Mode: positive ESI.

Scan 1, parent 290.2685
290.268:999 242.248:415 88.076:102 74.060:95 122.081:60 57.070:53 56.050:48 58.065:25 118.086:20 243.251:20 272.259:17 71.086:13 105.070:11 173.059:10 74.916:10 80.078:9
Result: C16H36NO3+; most likely C16H35NO3 as [M+H]+. No structure assigned. Class: Organonitrogen compounds. (p = 0.90). Retention 304 s.
Possible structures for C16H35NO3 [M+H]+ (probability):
  N,N-bis(2-hydroxyethyl)dodecan-1-amine oxide, CCCCCCCCCCCC[N+]([O-])(CCO)CCO: 0.49
  something else: 0.51
Annotated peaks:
  56.050: C3H6N+
  57.070: C4H9+
  58.065: C3H8N+
  74.060: C3H8NO+
  88.076: C4H10NO+
  118.086: C5H12NO2+
  122.081: C4H12NO3+
  242.248: C15H32NO+ (loss of CH4O2)
  272.259: C16H34NO2+ (loss of H2O)
  290.268: C16H36NO3+ precursor

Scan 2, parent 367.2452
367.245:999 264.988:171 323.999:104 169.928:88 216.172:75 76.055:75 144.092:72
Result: No confident match or formula. Retention 308 s.

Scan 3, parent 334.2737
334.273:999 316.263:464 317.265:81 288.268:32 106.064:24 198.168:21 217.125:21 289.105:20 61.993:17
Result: The ion is C21H36NO2+. (p = 0.99). Retention 310 s.
Annotated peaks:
  106.064: C7H8N+
  288.268: C20H34N+ (loss of CH2O2)
  316.263: C21H34NO+ (loss of H2O)
  334.273: C21H36NO2+ precursor

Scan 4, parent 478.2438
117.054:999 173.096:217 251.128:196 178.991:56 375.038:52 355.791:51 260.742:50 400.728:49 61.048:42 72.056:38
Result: C25H36NO8+; most likely C25H32O8 as [M+NH4]+. No structure assigned. Class: Benzene and substituted derivatives. (p = 0.96). Retention 311 s.
Possible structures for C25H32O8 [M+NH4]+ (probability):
  CC(=O)OCC(O)COc1ccc(C(C)(C)c2ccc(OCC(O)COC(C)=O)cc2)cc1: 0.48
  CC(=O)OCC(O)COc1ccc(C(C)(C)c2ccc(OCC(CO)OC(C)=O)cc2)cc1: 0.11
  something else: 0.41
Annotated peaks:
  117.054: C5H9O3+
  173.096: C12H13O+
  251.128: C14H19O4+

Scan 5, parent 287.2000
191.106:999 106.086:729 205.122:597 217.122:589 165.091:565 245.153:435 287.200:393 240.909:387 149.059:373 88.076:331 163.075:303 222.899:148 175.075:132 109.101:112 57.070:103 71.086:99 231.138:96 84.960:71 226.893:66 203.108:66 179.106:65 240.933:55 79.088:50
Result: The ion is C19H27O2+. (p = 0.95). Retention 313 s.
Annotated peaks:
  57.070: C4H9+
  71.086: C5H11+
  109.101: C8H13+
  149.059: C9H9O2+
  163.075: C10H11O2+
  165.091: C10H13O2+
  175.075: C11H11O2+
  179.106: C11H15O2+
  191.106: C12H15O2+ (loss of C7H12)
  205.122: C13H17O2+ (loss of C6H10)
  217.122: C14H17O2+ (loss of C5H10)
  231.138: C15H19O2+ (loss of C4H8)
  245.153: C16H21O2+ (loss of C3H6)
  287.200: C19H27O2+ precursor

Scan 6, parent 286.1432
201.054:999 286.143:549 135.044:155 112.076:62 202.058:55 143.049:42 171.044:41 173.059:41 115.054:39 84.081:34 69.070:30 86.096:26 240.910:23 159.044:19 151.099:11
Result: Neutral formula C17H19NO3 ([M+H]+); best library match Piperine, SMILES O=C(C=CC=Cc1ccc2c(c1)OCO2)N1CCCCC1. (Alkaloids and derivatives). Retention 317 s.
Annotated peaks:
  84.081: C5H10N+ tetrahydropyridinium (piperidine type)
  86.096: C5H12N+
  112.076: C6H10NO+
  115.054: C9H7+
  135.044: C8H7O2+
  143.049: C10H7O+
  159.044: C10H7O2+
  171.044: C11H7O2+
  173.059: C11H9O2+
  201.054: C12H9O3+ (loss of C5H11N)
  286.143: C17H20NO3+ precursor

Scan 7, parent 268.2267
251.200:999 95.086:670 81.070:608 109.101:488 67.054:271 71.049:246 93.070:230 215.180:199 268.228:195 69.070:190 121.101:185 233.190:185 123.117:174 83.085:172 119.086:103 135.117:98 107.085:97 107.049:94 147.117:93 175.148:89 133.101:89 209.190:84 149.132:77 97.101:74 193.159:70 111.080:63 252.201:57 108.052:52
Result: The ion is C16H30NO2+. (p = 0.98). Retention 318 s.
Annotated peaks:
  67.054: C5H7+
  69.070: C5H9+
  71.049: C4H7O+
  81.070: C6H9+
  83.085: C6H11+
  93.070: C7H9+
  95.086: C7H11+
  97.101: C7H13+
  107.049: C7H7O+
  107.085: C8H11+
  109.101: C8H13+
  111.080: C7H11O+
  119.086: C9H11+
  121.101: C9H13+
  123.117: C9H15+
  133.101: C10H13+
  135.117: C10H15+
  147.117: C11H15+
  149.132: C11H17+
  175.148: C13H19+ (loss of C3H11NO2)
  193.159: C13H21O+ (loss of C3H9NO)
  209.190: C14H25O+ (loss of C2H5NO)
  215.180: C16H23+ (loss of 2 H2O + NH3)
  233.190: C16H25O+ (loss of H2O + NH3)
  251.200: C16H27O2+ (loss of NH3)
  268.228: C16H30NO2+ precursor

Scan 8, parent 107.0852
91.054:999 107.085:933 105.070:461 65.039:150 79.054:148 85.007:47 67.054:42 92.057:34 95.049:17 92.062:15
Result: The ion is C8H11+. (p = 1.00). Retention 333 s.
Annotated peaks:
  65.039: C5H5+ (loss of C3H6)
  67.054: C5H7+ (loss of C3H4)
  79.054: C6H7+ (loss of C2H4)
  91.054: C7H7+ (loss of CH4)
  107.085: C8H11+ precursor

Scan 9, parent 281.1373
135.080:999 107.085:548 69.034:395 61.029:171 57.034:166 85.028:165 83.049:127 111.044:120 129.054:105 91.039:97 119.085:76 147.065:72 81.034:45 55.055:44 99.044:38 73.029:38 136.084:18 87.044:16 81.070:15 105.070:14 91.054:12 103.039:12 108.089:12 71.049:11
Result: The ion is C15H21O5+. (p = 1.00). Retention 334 s.
Possible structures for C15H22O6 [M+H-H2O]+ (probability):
  Cc1ccc(C2OC(CO)C(O)C(C(O)CO)O2)cc1C: 0.27
  Cc1ccc(C2OCC(O)C(C(O)C(O)CO)O2)cc1C: 0.09
  Cc1ccc(C2OCC(O)C(C(O)C(O)CO)O2)c(C)c1: 0.07
  something else: 0.57
Annotated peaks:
  55.055: C4H7+
  57.034: C3H5O+
  61.029: C2H5O2+
  69.034: C4H5O+
  81.034: C5H5O+
  83.049: C5H7O+
  85.028: C4H5O2+
  91.039: C3H7O3+
  107.085: C8H11+
  111.044: C6H7O2+
  119.085: C9H11+
  129.054: C6H9O3+
  135.080: C9H11O+
  147.065: C6H11O4+

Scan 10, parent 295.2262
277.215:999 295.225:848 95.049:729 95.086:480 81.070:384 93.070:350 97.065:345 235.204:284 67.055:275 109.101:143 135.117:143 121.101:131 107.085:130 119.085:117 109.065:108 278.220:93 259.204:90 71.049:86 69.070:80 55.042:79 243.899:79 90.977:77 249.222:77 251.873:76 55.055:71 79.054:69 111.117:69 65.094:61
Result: The ion is C18H31O3+. (p = 0.99). Retention 350 s.
Annotated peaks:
  55.055: C4H7+
  67.055: C5H7+
  69.070: C5H9+
  71.049: C4H7O+
  79.054: C6H7+
  81.070: C6H9+
  93.070: C7H9+
  95.049: C6H7O+
  95.086: C7H11+
  97.065: C6H9O+
  107.085: C8H11+
  109.065: C7H9O+
  109.101: C8H13+
  111.117: C8H15+
  119.085: C9H11+
  121.101: C9H13+
  135.117: C10H15+
  249.222: C17H29O+ (loss of CH2O2)
  277.215: C18H29O2+ (loss of H2O)
  295.225: C18H31O3+ precursor

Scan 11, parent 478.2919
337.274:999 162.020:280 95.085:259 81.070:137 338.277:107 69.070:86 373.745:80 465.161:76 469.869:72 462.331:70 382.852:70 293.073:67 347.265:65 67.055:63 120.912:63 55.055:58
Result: Lipid: LPE 18:2 (C23H44NO7P, [M+H]+). Retention 353 s.
Annotated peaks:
  55.055: C4H7+
  67.055: C5H7+
  69.070: C5H9+
  81.070: C6H9+
  95.085: C7H11+
  337.274: C21H37O3+

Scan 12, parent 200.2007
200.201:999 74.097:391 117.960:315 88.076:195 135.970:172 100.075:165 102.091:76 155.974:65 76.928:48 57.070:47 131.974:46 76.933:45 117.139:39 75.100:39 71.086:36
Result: C12H26NO+; most likely C12H25NO as [M+H]+. No structure assigned. Class: Fatty Acyls. (p = 0.98). Retention 357 s.
Possible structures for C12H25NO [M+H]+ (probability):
  N,N-diethyloctanamide, CCCCCCCC(=O)N(CC)CC: 0.09
  Dodecanamide, CCCCCCCCCCCC(N)=O: 0.07
  something else: 0.84
Annotated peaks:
  57.070: C4H9+
  71.086: C5H11+
  74.097: C4H12N+
  88.076: C4H10NO+
  100.075: C5H10NO+
  102.091: C5H12NO+ (loss of C7H14)
  200.201: C12H26NO+ precursor

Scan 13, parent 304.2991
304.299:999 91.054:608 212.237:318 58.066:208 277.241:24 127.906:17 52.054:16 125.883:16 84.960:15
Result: Benzododecinium, CCCCCCCCCCCC[N+](C)(C)Cc1ccccc1 or a close isomer (C21H38N, [M]+). Class: Benzene and substituted derivatives. (p = 0.97). Retention 375 s.
Possible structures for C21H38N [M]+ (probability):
  Benzododecinium, CCCCCCCCCCCC[N+](C)(C)Cc1ccccc1: 0.97
  something else: 0.03
Annotated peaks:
  58.066: C3H8N+
  91.054: C7H7+
  212.237: C14H30N+ (loss of C7H8)
  304.299: C21H38N+ precursor

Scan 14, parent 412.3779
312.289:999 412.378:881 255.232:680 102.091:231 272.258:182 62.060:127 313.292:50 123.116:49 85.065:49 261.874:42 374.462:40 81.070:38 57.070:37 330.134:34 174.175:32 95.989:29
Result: C25H50NO3+; most likely C25H49NO3 as [M+H]+. No structure assigned. Class: Fatty Acyls. (p = 0.89). Retention 386 s.
Possible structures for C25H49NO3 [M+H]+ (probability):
  CCCCCCCCCCCCCC(=O)OCCN1C(C)(C)CC(O)CC1(C)C (in silico): 0.18
  something else: 0.82
Annotated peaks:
  62.060: C2H8NO+
  85.065: C5H9O+
  102.091: C5H12NO+
  123.116: C9H15+
  255.232: C16H31O2+
  272.258: C16H34NO2+
  312.289: C19H38NO2+
  412.378: C25H50NO3+ precursor

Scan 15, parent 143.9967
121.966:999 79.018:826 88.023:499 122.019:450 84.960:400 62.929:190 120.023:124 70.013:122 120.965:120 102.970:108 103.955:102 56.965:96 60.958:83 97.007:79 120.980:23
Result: No annotation. Retention 389 s.

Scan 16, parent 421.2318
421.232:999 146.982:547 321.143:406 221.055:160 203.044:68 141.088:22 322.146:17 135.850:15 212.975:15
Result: C18H39NaO7P+; most likely C18H39O7P as [M+Na]+. No structure assigned. Class: Organic phosphoric acids and derivatives. (p = 1.00). Retention 395 s.
Possible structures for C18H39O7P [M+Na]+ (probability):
  Tri(butoxyethyl)phosphate, CCCCOCCOP(=O)(OCCOCCCC)OCCOCCCC: 0.17
  something else: 0.83
Annotated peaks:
  146.982: C2H5NaO4P+
  203.044: C6H13NaO4P+
  221.055: C6H15NaO5P+
  321.143: C12H27NaO6P+
  421.232: C18H39NaO7P+ precursor

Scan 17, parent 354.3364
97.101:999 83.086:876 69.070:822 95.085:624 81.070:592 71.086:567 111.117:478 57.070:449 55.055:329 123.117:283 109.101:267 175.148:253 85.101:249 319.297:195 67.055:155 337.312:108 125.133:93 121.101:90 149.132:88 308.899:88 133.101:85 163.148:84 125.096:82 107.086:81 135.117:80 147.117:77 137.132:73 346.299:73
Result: The ion is C22H44NO2+. (p = 1.00). Retention 395 s.
Annotated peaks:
  55.055: C4H7+
  57.070: C4H9+
  67.055: C5H7+
  69.070: C5H9+
  71.086: C5H11+
  81.070: C6H9+
  83.086: C6H11+
  85.101: C6H13+
  95.085: C7H11+
  97.101: C7H13+
  107.086: C8H11+
  109.101: C8H13+
  111.117: C8H15+
  121.101: C9H13+
  123.117: C9H15+
  125.096: C8H13O+
  125.133: C9H17+
  133.101: C10H13+
  135.117: C10H15+
  137.132: C10H17+
  147.117: C11H15+
  149.132: C11H17+
  163.148: C12H19+
  175.148: C13H19+

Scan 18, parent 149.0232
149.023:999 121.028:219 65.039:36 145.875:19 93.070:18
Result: The ion is C8H5O3+. (p = 0.99). Retention 403 s.
Annotated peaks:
  65.039: C5H5+ (loss of C3O3)
  121.028: C7H5O2+ (loss of CO)
  149.023: C8H5O3+ precursor

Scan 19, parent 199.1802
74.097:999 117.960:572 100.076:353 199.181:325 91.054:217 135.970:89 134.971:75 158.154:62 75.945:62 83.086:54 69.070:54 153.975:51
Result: C11H23N2O+; most likely C11H22N2O as [M+H]+. No structure assigned. (p = 0.94). Retention 408 s.
Possible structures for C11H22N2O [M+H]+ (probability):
  3-cyclohexyl-1,1-diethylurea, CCN(CC)C(=O)NC1CCCCC1: 0.38
  something else: 0.62
Annotated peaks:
  69.070: C5H9+
  74.097: C4H12N+
  83.086: C6H11+
  91.054: C7H7+
  100.076: C5H10NO+ (loss of C6H13N)
  158.154: C9H20NO+ (loss of C2H3N)
  199.181: C11H23N2O+ precursor

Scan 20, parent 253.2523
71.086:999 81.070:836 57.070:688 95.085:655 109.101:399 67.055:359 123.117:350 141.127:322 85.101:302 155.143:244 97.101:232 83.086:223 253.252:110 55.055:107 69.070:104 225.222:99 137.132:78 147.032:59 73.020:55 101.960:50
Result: The ion is C17H33O+. Class: Fatty Acyls. (p = 1.00). Retention 414 s.
Annotated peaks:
  55.055: C4H7+
  57.070: C4H9+
  67.055: C5H7+
  69.070: C5H9+
  71.086: C5H11+
  81.070: C6H9+
  83.086: C6H11+
  85.101: C6H13+
  95.085: C7H11+
  97.101: C7H13+
  109.101: C8H13+
  123.117: C9H15+
  137.132: C10H17+
  141.127: C9H17O+
  155.143: C10H19O+ (loss of C7H14)
  225.222: C15H29O+ (loss of C2H4)
  253.252: C17H33O+ precursor

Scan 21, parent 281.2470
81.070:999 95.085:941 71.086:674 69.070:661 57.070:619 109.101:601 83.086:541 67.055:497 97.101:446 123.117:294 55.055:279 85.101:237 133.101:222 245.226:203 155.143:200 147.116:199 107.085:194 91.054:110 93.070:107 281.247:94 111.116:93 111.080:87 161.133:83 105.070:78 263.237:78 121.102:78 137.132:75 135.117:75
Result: The ion is C18H33O2+. Class: Fatty Acyls. (p = 1.00). Retention 415 s.
Possible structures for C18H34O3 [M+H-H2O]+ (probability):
  10-Oxooctadecanoic acid, CCCCCCCCC(=O)CCCCCCCCC(=O)O: 0.30
  FA 18:1+1O, CCCCCCCCC1OC1CCCCCCCC(=O)O: 0.03
  something else: 0.67
Annotated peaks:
  55.055: C4H7+
  57.070: C4H9+
  67.055: C5H7+
  69.070: C5H9+
  71.086: C5H11+
  81.070: C6H9+
  83.086: C6H11+
  85.101: C6H13+
  91.054: C7H7+
  93.070: C7H9+
  95.085: C7H11+
  97.101: C7H13+
  105.070: C8H9+
  107.085: C8H11+
  109.101: C8H13+
  111.080: C7H11O+
  111.116: C8H15+
  121.102: C9H13+
  123.117: C9H15+
  133.101: C10H13+
  135.117: C10H15+
  137.132: C10H17+
  147.116: C11H15+
  155.143: C10H19O+
  245.226: C18H29+ (loss of 2 H2O)
  263.237: C18H31O+ (loss of H2O)
  281.247: C18H33O2+ precursor

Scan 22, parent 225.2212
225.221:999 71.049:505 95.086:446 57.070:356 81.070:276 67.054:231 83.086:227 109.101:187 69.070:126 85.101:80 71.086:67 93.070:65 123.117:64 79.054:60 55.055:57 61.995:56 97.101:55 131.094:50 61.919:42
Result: The ion is C15H29O+. (p = 1.00). Retention 416 s.
Annotated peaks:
  55.055: C4H7+
  57.070: C4H9+
  67.054: C5H7+
  69.070: C5H9+
  71.049: C4H7O+
  71.086: C5H11+
  79.054: C6H7+
  81.070: C6H9+
  83.086: C6H11+
  85.101: C6H13+
  93.070: C7H9+
  95.086: C7H11+
  97.101: C7H13+
  109.101: C8H13+
  123.117: C9H15+
  225.221: C15H29O+ precursor

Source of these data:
Sample origin: Homo sapiens
Acquired on: Q Exactive
Study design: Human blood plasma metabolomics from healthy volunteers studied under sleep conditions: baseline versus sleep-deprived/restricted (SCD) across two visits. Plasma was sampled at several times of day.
Time: Visit2
Extract: methanol-water (4:1)
Sampling clock time: 17:20
Method: C18 positive mode Q Exactive
Material: blood plasma
Clinical group: sleep deprivation
Data set: ONR Primary - Human-Plasma
